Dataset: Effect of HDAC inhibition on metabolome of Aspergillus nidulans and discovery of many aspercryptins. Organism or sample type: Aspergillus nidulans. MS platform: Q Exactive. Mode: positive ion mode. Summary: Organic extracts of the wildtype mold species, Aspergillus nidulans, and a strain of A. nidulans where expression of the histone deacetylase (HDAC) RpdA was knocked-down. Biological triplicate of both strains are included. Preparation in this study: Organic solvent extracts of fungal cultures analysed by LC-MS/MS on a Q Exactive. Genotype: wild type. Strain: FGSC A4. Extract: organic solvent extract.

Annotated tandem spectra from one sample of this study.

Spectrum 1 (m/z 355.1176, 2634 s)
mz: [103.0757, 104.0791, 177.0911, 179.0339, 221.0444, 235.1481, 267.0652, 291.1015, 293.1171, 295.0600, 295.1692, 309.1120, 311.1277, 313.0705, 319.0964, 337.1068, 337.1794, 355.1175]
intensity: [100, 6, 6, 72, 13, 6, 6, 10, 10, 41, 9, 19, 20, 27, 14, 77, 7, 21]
ann: ["C5H11O2+", null, "C11H13O2+", "C9H7O4+", "C11H9O5+", null, "C16H11O4+", "C19H15O3+", "C19H17O3+", "C17H11O5+", null, "C19H17O4+", "C19H19O4+", "C17H13O6+", "C20H15O4+", "C20H17O5+", null, "C20H19O6+ (precursor)"]
Interpretation: Composition C20H19O6+; not identified further. Confidence 1.00.

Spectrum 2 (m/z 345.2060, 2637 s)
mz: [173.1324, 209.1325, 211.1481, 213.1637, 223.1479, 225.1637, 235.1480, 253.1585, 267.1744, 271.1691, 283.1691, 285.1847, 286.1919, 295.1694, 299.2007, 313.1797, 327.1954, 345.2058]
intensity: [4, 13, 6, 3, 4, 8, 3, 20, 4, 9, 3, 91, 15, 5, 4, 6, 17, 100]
ann: [null, "C16H17+", "C16H19+", null, "C17H19+", "C17H21+", null, "C18H21O+", "C19H23O+", "C18H23O2+", null, "C19H25O2+", null, "C20H23O2+", null, "C20H25O3+", "C21H27O3+", "C21H29O4+ (precursor)"]
Interpretation: Ion C21H29O4+, likely [M+H]+ of C21H28O4; structure open. Confidence 0.82.

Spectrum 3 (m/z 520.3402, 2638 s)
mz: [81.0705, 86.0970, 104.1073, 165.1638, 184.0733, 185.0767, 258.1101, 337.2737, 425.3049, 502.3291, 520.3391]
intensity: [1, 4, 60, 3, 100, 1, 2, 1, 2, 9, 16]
ann: [null, null, "C5H14NO+", null, "C5H15NO4P+", null, null, null, null, "C26H49NO6P+", "C26H51NO7P+ (precursor)"]
Interpretation: Fragments are those of a lysophosphatidylcholine. Mass fits LPC 18:2, C26H50NO7P, as [M+H]+.

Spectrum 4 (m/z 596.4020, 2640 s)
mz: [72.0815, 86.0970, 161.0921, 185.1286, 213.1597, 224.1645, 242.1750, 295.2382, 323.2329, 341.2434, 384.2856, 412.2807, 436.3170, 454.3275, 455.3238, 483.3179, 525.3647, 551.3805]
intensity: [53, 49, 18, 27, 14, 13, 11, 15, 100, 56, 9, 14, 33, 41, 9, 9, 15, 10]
ann: ["C4H10N+", "C5H12N+", "C6H13N2O3+", "C9H17N2O2+", "C11H21N2O2+", "C13H22NO2+", "C13H24NO3+", "C17H31N2O2+", "C18H31N2O3+", "C18H33N2O4+", "C20H38N3O4+", "C21H38N3O5+", "C24H42N3O4+", "C24H44N3O5+", "C23H43N4O5+", "C24H43N4O6+", "C27H49N4O6+", "C29H51N4O6+"]
Interpretation: Ion C30H54N5O7+, likely [M+H]+ of C30H53N5O7; structure open. Likely class: Peptidomimetics. Confidence 1.00.

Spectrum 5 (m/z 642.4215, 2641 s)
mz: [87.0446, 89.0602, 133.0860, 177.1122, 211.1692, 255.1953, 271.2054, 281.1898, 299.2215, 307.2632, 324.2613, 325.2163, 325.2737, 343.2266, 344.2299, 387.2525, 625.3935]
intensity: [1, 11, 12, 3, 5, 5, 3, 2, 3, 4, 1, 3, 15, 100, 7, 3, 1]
ann: [null, null, null, null, "C13H23O2+", "C15H27O3+", null, null, null, null, null, null, "C20H37O3+", "C22H31O3+", null, null, null]
Interpretation: Ion C34H60NO10+, likely [M+NH4]+ of C34H56O10; structure open. Confidence 0.94.

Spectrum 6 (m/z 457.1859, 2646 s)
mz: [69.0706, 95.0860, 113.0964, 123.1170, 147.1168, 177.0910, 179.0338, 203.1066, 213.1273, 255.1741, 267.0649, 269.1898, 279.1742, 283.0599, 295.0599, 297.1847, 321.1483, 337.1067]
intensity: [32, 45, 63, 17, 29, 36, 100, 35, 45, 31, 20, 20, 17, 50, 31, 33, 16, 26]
ann: ["C5H9+", "C7H11+", "C7H13O+", "C9H15+", "C11H15+", "C11H13O2+", "C9H7O4+", "C13H15O2+", "C15H17O+", "C18H23O+", "C16H11O4+", "C19H25O+", "C20H23O+", "C16H11O5+", "C17H11O5+", "C20H25O2+", "C21H21O3+", "C20H17O5+"]
Interpretation: Tentative composition C25H29O8+. Confidence 0.88.

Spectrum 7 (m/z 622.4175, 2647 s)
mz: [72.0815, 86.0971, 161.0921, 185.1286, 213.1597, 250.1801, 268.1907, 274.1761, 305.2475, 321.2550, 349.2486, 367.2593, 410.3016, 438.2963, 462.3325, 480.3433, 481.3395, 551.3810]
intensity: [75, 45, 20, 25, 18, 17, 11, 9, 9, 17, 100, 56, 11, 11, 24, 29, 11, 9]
ann: ["C4H10N+", "C5H12N+", "C6H13N2O3+", "C9H17N2O2+", "C11H21N2O2+", "C15H24NO2+", "C15H26NO3+", "C12H24N3O4+", "C20H33O2+", "C19H33N2O2+", "C20H33N2O3+", "C20H35N2O4+", "C22H40N3O4+", "C23H40N3O5+", "C26H44N3O4+", "C26H46N3O5+", "C25H45N4O5+", "C29H51N4O6+"]
Interpretation: Ion C32H56N5O7+, likely [M+H]+ of C32H55N5O7; structure open. Likely class: Peptidomimetics. Confidence 1.00.

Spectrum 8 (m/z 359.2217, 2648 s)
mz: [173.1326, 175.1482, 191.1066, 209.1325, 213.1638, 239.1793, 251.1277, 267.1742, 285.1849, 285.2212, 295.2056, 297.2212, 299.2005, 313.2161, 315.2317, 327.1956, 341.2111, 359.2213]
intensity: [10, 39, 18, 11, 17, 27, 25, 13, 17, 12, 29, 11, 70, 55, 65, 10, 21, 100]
ann: ["C13H17+", "C13H19+", "C12H15O2+", "C16H17+", "C16H21+", "C18H23+", "C14H19O4+", "C19H23O+", "C19H25O2+", "C20H29O+", "C21H27O+", "C21H29O+", "C20H27O2+", "C21H29O2+", "C21H31O2+", "C21H27O3+", "C22H29O3+", "C22H31O4+ (precursor)"]
Interpretation: Composition C22H31O4+; not identified further. Confidence 1.00.

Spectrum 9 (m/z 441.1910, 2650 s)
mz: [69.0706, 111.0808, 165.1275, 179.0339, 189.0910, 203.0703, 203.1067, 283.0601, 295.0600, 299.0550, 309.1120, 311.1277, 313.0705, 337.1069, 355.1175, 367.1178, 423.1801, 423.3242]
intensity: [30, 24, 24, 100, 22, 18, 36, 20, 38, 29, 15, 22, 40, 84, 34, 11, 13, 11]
ann: ["C5H9+", "C7H11O+", "C11H17O+", "C9H7O4+", "C12H13O2+", "C12H11O3+", "C13H15O2+", "C16H11O5+", "C17H11O5+", "C16H11O6+", "C19H17O4+", "C19H19O4+", "C17H13O6+", "C20H17O5+", "C20H19O6+", "C21H19O6+", "C25H27O6+", null]
Interpretation: Ion C25H29O7+, likely [M+H]+ of C25H28O7; structure open. Confidence 0.97.

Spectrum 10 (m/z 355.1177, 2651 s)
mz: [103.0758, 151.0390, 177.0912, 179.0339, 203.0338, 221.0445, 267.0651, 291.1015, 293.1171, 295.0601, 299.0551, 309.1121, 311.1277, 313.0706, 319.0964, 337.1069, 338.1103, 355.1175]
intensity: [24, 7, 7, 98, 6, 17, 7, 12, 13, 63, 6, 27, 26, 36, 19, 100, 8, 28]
ann: ["C5H11O2+", "C8H7O3+", "C11H13O2+", "C9H7O4+", "C11H7O4+", "C11H9O5+", "C16H11O4+", "C19H15O3+", "C19H17O3+", "C17H11O5+", "C16H11O6+", "C19H17O4+", "C19H19O4+", "C17H13O6+", "C20H15O4+", "C20H17O5+", null, "C20H19O6+ (precursor)"]
Interpretation: Composition C20H19O6+; not identified further. Confidence 1.00.

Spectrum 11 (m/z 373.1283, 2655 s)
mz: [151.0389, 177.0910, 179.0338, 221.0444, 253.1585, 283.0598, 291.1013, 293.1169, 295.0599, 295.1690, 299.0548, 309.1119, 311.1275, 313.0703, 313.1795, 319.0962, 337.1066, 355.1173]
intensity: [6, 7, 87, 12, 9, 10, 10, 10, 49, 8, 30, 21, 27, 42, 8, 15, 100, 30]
ann: ["C8H7O3+", "C11H13O2+", "C9H7O4+", "C11H9O5+", null, "C16H11O5+", "C19H15O3+", "C19H17O3+", "C17H11O5+", null, "C16H11O6+", "C19H17O4+", "C19H19O4+", "C17H13O6+", null, "C20H15O4+", "C20H17O5+", "C20H19O6+"]
Interpretation: Composition C20H21O7+; not identified further. Confidence 0.99.

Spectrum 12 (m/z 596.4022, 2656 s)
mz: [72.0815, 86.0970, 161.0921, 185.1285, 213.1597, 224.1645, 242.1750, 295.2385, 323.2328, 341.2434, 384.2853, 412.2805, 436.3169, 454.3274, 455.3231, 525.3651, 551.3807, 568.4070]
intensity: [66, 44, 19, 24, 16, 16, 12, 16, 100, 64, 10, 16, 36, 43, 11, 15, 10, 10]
ann: ["C4H10N+", "C5H12N+", "C6H13N2O3+", "C9H17N2O2+", "C11H21N2O2+", "C13H22NO2+", "C13H24NO3+", "C17H31N2O2+", "C18H31N2O3+", "C18H33N2O4+", "C20H38N3O4+", "C21H38N3O5+", "C24H42N3O4+", "C24H44N3O5+", "C23H43N4O5+", "C27H49N4O6+", "C29H51N4O6+", "C29H54N5O6+"]
Interpretation: Ion C30H54N5O7+, likely [M+H]+ of C30H53N5O7; structure open. Confidence 1.00.

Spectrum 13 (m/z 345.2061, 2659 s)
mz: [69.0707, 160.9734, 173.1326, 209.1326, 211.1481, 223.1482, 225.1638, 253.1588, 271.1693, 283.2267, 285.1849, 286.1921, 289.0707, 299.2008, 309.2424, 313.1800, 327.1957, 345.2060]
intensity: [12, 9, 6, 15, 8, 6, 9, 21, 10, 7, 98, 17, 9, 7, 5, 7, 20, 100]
ann: ["C5H9+", null, "C13H17+", "C16H17+", "C16H19+", "C17H19+", "C17H21+", "C18H21O+", "C18H23O2+", null, "C19H25O2+", "C19H26O2+•", null, "C20H27O2+", null, "C20H25O3+", "C21H27O3+", "C21H29O4+ (precursor)"]
Interpretation: Ion C21H29O4+, likely [M+H]+ of C21H28O4; structure open. Confidence 0.80.

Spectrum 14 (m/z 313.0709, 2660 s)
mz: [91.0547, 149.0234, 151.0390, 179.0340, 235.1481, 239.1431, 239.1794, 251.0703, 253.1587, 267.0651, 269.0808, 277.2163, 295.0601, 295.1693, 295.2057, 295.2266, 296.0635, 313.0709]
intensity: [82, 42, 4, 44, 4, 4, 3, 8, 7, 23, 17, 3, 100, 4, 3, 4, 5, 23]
ann: ["C7H7+", "C8H5O3+", null, "C9H7O4+", null, null, null, "C16H11O3+", null, "C16H11O4+", "C16H13O4+", null, "C17H11O5+", null, null, null, null, "C17H13O6+ (precursor)"]
Interpretation: Composition C17H13O6+; not identified further. Confidence 1.00.

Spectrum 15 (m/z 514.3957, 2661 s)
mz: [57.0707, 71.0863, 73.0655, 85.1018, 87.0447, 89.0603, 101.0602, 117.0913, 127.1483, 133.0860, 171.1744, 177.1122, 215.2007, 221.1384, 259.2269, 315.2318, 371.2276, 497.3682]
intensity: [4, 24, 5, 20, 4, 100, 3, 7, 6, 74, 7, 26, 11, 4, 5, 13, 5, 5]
ann: ["C4H9+", "C5H11+", "C4H9O+", "C6H13+", "C4H7O2+", "C4H9O2+", null, "C6H13O2+", "C9H19+", "C6H13O3+", "C11H23O+", "C8H17O4+", "C13H27O2+", "C10H21O5+", "C15H31O3+", null, "C16H35O9+", "C25H53O9+"]
Interpretation: Ion C25H56NO9+, likely [M+NH4]+ of C25H52O9; structure open. Likely class: Organooxygen compounds. Confidence 0.93.
Ranked candidates for C25H52O9 [M+NH4]+: CCCCCCCCCOCCOCCOCCOCCOCCOCCOCCOCCO (0.46) | CC(C)CCCCCCOCCOCCOCCOCCOCCOCCOCCOCCO (in silico) (0.03) | not listed (0.51)

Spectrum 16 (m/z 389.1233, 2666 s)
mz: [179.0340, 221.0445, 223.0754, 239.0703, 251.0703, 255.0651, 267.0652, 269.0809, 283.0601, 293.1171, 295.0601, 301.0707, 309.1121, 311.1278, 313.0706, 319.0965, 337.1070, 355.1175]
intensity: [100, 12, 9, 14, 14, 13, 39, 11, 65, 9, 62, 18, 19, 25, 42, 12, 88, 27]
ann: ["C9H7O4+", "C11H9O5+", "C15H11O2+", "C15H11O3+", "C16H11O3+", "C15H11O4+", "C16H11O4+", "C16H13O4+", "C16H11O5+", "C19H17O3+", "C17H11O5+", "C16H13O6+", "C19H17O4+", "C19H19O4+", "C17H13O6+", null, null, null]
Interpretation: Ion C20H21O8+, likely [M+H]+ of C20H20O8; structure open. Confidence 0.96.

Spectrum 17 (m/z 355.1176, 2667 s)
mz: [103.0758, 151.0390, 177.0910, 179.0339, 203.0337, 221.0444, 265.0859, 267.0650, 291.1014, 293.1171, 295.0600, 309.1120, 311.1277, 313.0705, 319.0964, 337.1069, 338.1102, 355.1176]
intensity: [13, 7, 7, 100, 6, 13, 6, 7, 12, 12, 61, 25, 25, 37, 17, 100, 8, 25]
ann: ["C5H11O2+", "C8H7O3+", "C11H13O2+", "C9H7O4+", "C11H7O4+", "C11H9O5+", "C17H13O3+", "C16H11O4+", "C19H15O3+", "C19H17O3+", "C17H11O5+", "C19H17O4+", "C19H19O4+", "C17H13O6+", "C20H15O4+", "C20H17O5+", null, "C20H19O6+ (precursor)"]
Interpretation: Composition C20H19O6+; not identified further. Confidence 1.00.

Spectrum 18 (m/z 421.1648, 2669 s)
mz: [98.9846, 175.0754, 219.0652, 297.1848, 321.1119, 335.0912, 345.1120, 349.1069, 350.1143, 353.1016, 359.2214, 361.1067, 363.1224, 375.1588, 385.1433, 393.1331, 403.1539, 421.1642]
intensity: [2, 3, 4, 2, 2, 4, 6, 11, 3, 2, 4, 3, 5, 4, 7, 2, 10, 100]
ann: [null, "C11H11O2+", "C12H11O4+", null, "C20H17O4+", "C20H15O5+", "C22H17O4+", "C21H17O5+", "C21H18O5+•", "C20H17O6+", null, "C22H17O5+", "C22H19O5+", "C24H23O4+", "C25H21O4+", "C23H21O6+", "C25H23O5+", "C25H25O6+ (precursor)"]
Interpretation: Composition C25H25O6+; not identified further. Confidence 0.98.

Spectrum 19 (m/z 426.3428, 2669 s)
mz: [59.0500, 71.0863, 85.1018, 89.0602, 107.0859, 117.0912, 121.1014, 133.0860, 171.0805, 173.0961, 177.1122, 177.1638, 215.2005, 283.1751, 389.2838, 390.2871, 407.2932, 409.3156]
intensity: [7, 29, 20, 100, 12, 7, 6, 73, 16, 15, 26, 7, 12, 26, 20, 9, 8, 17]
ann: ["C3H7O+", "C5H11+", "C6H13+", "C4H9O2+", "C8H11+", "C6H13O2+", "C9H13+", "C6H13O3+", null, "C12H13O+", "C8H17O4+", "C13H21+", "C13H27O2+", "C12H27O7+", null, null, null, "C21H45O7+"]
Interpretation: Ion C21H48NO7+, likely [M+NH4]+ of C21H44O7; structure open. Likely class: Organooxygen compounds. Confidence 0.94.
Ranked candidates for C21H44O7 [M+NH4]+: CCCCCCCCCOCCOCCOCCOCCOCCOCCO (0.30) | not listed (0.70)

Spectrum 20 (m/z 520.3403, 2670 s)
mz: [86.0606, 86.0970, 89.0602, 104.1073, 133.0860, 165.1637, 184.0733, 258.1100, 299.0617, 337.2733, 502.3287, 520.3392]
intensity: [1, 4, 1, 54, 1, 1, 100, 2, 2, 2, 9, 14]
ann: [null, null, null, "C5H14NO+", null, null, "C5H15NO4P+", null, null, null, "C26H49NO6P+", "C26H51NO7P+ (precursor)"]
Interpretation: lysophosphatidylcholine; LPC 18:2; C26H50NO7P; [M+H]+. The chain is known only by its carbons and double bonds.
